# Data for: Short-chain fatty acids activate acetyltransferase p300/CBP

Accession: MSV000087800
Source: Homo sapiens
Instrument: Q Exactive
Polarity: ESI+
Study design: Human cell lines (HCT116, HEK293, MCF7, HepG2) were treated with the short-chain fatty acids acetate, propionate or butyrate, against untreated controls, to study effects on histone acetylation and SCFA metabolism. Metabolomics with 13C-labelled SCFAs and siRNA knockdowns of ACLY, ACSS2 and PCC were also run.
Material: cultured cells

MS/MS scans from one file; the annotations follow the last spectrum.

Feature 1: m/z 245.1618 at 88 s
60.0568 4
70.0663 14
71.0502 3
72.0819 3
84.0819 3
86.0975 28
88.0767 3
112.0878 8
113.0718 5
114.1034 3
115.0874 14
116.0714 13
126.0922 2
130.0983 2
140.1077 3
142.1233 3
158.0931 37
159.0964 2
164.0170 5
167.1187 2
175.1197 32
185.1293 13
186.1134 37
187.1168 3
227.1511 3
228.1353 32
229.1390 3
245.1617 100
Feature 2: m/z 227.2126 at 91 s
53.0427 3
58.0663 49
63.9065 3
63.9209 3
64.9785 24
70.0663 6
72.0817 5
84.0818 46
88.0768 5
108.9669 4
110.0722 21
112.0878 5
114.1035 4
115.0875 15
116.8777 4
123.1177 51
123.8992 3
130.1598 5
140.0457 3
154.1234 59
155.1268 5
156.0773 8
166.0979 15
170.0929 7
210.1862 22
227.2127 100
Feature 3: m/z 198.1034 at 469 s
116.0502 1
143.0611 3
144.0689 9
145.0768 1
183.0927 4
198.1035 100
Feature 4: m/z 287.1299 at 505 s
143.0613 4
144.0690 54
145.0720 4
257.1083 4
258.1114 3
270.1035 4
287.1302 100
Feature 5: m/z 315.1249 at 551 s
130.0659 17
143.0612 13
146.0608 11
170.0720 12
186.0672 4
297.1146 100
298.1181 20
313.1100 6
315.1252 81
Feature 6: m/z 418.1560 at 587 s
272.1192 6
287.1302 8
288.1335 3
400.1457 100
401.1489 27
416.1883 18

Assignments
1 (245.1618): C4:0 N-Acyl Arginine, C10H20N4O3, [M+H]+, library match (level 2). SMILES CCCC(=O)NC(CCCN=C(N)N)C(=O)O.
Peak assignments: 70.0663: C4H8N+ | 71.0502: C4H7O+ | 72.0819: C4H10N+ | 88.0767: C4H10NO+ | 112.0878: C5H10N3+ | 113.0718: C5H9N2O+ | 114.1034: C5H12N3+ | 115.0874: C5H11N2O+ | 116.0714: C5H10NO2+ | 130.0983: C5H12N3O+ | 140.1077: C8H14NO+ | 142.1233: C8H16NO+ | 158.0931: C6H12N3O2+ (C4H9NO lost) | 167.1187: C9H15N2O+ (CH6N2O2 lost) | 175.1197: C6H15N4O2+ (C4H6O lost) | 185.1293: C9H17N2O2+ (CH4N2O lost) | 186.1134: C9H16NO3+ (CH5N3 lost) | 227.1511: C10H19N4O2+ (H2O lost) | 228.1353: C10H18N3O3+ (NH3 lost) | 245.1617: precursor
2 (227.2126): Ion C13H27N2O+, likely [M+H]+ of C13H26N2O; structure open. (p = 0.96).
Peak assignments: 58.0663: C3H8N+ | 70.0663: C4H8N+ | 72.0817: C4H10N+ | 84.0818: C5H10N+ | 88.0768: C4H10NO+ | 115.0875: C5H11N2O+ | 123.1177: C9H15+ | 130.1598: C8H20N+ (C5H7NO lost) | 154.1234: C9H16NO+ (C4H11N lost) | 210.1862: C13H24NO+ (NH3 lost) | 227.2127: precursor
Possible structures for C13H26N2O [M+H]+ (probability): 2-methyl-N-(2,2,6,6-tetramethylpiperidin-4-yl)propanamide, CC(C)C(=O)NC1CC(C)(C)NC(C)(C)C1, p=0.17 | N-(2,2,6,6-tetramethylpiperidin-4-yl)butanamide, CCCC(=O)NC1CC(C)(C)NC(C)(C)C1, p=0.17 | something else, p=0.66
3 (198.1034): Ion C12H12N3+, likely [M+H]+ of C12H11N3; structure open.
Peak assignments: 116.0502: C8H6N+ (C4H6N2 lost) | 143.0611: C9H7N2+ (C3H5N lost) | 144.0689: C9H8N2+• | 145.0768: C9H9N2+ (C3H3N lost) | 198.1035: precursor
4 (287.1299): Tentative composition C18H15N4+.
Peak assignments: 143.0613: C9H7N2+ | 144.0690: C9H8N2+• | 270.1035: C18H12N3+ (NH3 lost) | 287.1302: precursor
5 (315.1249): Ion C19H15N4O+, likely [M+H]+ of C19H14N4O; structure open.
Peak assignments: 130.0659: C9H8N+ | 143.0612: C9H7N2+ | 146.0608: C9H8NO+ | 170.0720: C10H8N3+ | 297.1146: C19H13N4+ (H2O lost) | 315.1252: precursor
Possible structures for C19H14N4O [M+H]+ (probability): O=C(NNc1ccc2ccccc2n1)c1ccc2ccccc2n1 (in silico), p=0.16 | something else, p=0.84
6 (418.1560): Level 4: C17H17F2N9O2 | [M+H]+.
Peak assignments: 400.1457: C17H16F2N9O+ (H2O lost)
